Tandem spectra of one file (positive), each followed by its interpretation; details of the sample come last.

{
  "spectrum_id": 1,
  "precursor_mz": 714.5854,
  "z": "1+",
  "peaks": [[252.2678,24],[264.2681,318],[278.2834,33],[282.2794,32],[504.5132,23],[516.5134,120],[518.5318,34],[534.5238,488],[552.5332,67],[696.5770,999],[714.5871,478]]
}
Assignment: Level 3: HexCer 18:1;O2/17:0 | C41H79NO8 | [M+H]+. tR 6.4 min.
Annotated peaks: 264.2681 = C18H34N+ | 516.5134 = C35H66NO+ | 534.5238 = C35H68NO2+ | 552.5332 = C35H70NO3+ | 696.5770 = C41H78NO7+ loss of H2O | 714.5871 = C41H80NO8+ (precursor)

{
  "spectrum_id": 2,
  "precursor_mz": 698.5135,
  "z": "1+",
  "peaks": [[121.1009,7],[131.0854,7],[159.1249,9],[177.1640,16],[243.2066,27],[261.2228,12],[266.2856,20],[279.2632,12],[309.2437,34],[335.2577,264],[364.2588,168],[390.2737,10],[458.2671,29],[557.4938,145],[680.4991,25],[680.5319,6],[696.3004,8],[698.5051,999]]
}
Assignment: C39H72NO7P, [M+H]+: PE O-34:4 or an isomer (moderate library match). Class: ether phosphatidylethanolamine. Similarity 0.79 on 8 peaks. tR 6.5 min.
Annotated peaks: 121.1009 = C9H13+ | 266.2856 = C18H36N+ | 335.2577 = C21H35O3+ | 364.2588 = C18H39NO4P+ | 557.4938 = C37H65O3+ | 698.5051 = C39H73NO7P+ (precursor)

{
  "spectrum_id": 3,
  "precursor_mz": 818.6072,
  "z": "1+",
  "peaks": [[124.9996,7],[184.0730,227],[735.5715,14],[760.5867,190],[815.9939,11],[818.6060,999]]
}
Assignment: [M+H]+ of PC O-40:7, C48H84NO7P (rule-based lipid annotation). tR 6.5 min.
Annotated peaks: 184.0730 = C5H15NO4P+ | 818.6060 = C48H85NO7P+ (precursor)

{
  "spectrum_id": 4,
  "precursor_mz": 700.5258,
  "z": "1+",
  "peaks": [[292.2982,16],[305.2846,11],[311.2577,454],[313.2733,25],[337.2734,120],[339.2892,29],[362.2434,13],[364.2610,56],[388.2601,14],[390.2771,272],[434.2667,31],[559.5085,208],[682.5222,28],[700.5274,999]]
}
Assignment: Likely formula C39H74NO7P ([M+H]+, ion C39H75NO7P+). Likely class: Glycerophospholipids. (p = 0.96). tR 6.6 min.
Annotated peaks: 311.2577 = C19H35O3+ | 313.2733 = C19H37O3+ | 337.2734 = C21H37O3+ | 339.2892 = C21H39O3+ | 390.2771 = C20H41NO4P+ | 434.2667 = C21H41NO6P+ | 559.5085 = C37H67O3+ | 700.5274 = C39H75NO7P+ (precursor)

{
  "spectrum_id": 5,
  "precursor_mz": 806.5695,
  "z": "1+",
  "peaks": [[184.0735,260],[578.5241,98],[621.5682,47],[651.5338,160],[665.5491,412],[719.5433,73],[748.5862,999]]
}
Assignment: Precursor ion composition C46H81NO8P+; no structure assigned. tR 6.8 min.
Annotated peaks: 184.0735 = C5H15NO4P+ | 578.5241 = C33H73NO4P+ | 665.5491 = C44H73O4+

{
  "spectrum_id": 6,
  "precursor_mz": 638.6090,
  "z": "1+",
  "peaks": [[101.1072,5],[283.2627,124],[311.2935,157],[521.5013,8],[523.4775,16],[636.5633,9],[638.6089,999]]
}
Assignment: Ion formula C40H80NO4+; adduct and structure open. (p = 0.93). tR 6.8 min.
Annotated peaks: 283.2627 = C18H35O2+ | 311.2935 = C20H39O2+ | 638.6089 = C40H80NO4+ (precursor)

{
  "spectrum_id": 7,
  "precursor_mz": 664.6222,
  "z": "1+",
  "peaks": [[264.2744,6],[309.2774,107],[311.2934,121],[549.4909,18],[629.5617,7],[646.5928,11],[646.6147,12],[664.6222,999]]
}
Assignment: Likely formula C42H82NO4 ([M]+, ion C42H82NO4+). Likely class: Fatty Acyls. (p = 0.85). tR 6.9 min.
Annotated peaks: 309.2774 = C20H37O2+ | 311.2934 = C20H39O2+ | 646.6147 = C42H80NO3+ loss of H2O | 664.6222 = C42H82NO4+ (precursor)
Candidates for C42H82NO4 [M]+, with the chance of each: CCCCCCCCC=CCCCCCCCC(=O)OCC[N+](C)(C)CCOC(=O)CCCCCCCCCCCCCCCCC (in silico), p=14% | not listed, p=86%

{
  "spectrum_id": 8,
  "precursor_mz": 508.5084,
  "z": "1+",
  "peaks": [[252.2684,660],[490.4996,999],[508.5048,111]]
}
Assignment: Ion formula C33H66NO2+; adduct and structure open. (p = 0.97). tR 7.1 min.
Annotated peaks: 252.2684 = C17H34N+ | 490.4996 = C33H64NO+ loss of H2O | 508.5048 = C33H66NO2+ (precursor)

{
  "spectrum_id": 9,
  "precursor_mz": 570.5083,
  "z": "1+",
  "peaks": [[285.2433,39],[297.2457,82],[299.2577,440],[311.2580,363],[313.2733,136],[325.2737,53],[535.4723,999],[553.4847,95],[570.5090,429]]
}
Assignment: [M+NH4]+ of DG 15:0_16:1, C34H64O5 (rule-based lipid annotation). tR 7.1 min.
Annotated peaks: 299.2577 = C18H35O3+ | 311.2580 = C19H35O3+ | 313.2733 = C19H37O3+ | 325.2737 = C20H37O3+ | 535.4723 = C34H63O4+ loss of H2O + NH3 | 553.4847 = C34H65O5+ loss of NH3 | 570.5090 = C34H68NO5+ (precursor)

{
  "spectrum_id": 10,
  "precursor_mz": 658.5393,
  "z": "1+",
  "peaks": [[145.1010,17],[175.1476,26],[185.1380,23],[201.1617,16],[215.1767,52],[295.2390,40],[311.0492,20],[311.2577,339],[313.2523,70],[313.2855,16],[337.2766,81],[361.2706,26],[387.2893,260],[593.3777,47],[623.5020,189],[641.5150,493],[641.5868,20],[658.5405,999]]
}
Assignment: Level 3: DG 16:1_22:5 | C41H68O5 | [M+NH4]+. tR 7.1 min.
Annotated peaks: 175.1476 = C13H19+ | 311.2577 = C19H35O3+ | 313.2523 = C22H33O+ | 337.2766 = C24H35N+• | 387.2893 = C25H39O3+ | 623.5020 = C41H67O4+ loss of H2O + NH3 | 641.5150 = C41H69O5+ loss of NH3 | 658.5405 = C41H72NO5+ (precursor)

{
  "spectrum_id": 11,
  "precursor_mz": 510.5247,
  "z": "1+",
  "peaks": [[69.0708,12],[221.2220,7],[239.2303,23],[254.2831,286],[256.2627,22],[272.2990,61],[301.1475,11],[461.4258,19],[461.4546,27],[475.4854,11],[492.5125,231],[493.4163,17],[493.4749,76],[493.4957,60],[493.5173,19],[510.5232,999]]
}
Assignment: Likely formula C33H67NO2 ([M+H]+, ion C33H68NO2+). (p = 0.95). tR 7.4 min.
Annotated peaks: 69.0708 = C5H9+ | 254.2831 = C17H36N+ | 256.2627 = C16H34NO+ | 492.5125 = C33H66NO+ loss of H2O | 493.4957 = C33H65O2+ loss of NH3 | 510.5232 = C33H68NO2+ (precursor)
Candidates for C33H67NO2 [M+H]+, with the chance of each: N-[(2R)-2-hydroxyheptadecyl]hexadecanamide, CCCCCCCCCCCCCCCC(=O)NCC(O)CCCCCCCCCCCCCCC, p=18% | CCCCCCCCCCCCCCCC(=O)NC(C)C(O)CCCCCCCCCCCCCC (in silico), p=10% | not listed, p=72%

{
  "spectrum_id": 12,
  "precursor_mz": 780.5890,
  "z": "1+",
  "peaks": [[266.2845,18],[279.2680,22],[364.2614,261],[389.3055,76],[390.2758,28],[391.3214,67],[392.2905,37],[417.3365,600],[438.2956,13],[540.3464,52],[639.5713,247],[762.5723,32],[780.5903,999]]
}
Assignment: Likely formula C45H82NO7P ([M+H]+, ion C45H83NO7P+). Likely class: Glycerophospholipids. (p = 0.96). tR 7.5 min.
Annotated peaks: 389.3055 = C25H41O3+ | 390.2758 = C20H41NO4P+ | 391.3214 = C25H43O3+ | 392.2905 = C20H43NO4P+ | 417.3365 = C27H45O3+ | 540.3464 = C29H51NO6P+ | 639.5713 = C43H75O3+ | 780.5903 = C45H83NO7P+ (precursor)

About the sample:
Source: Mus musculus
Study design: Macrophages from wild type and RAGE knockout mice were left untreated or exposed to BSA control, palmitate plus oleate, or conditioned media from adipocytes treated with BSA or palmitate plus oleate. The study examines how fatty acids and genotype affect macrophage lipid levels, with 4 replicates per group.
Sample metadata: material: macrophages; genotype: RAGE knockout; treatment: adipocyte conditioned medium, BSA; method: QTOF positive mode
Dataset: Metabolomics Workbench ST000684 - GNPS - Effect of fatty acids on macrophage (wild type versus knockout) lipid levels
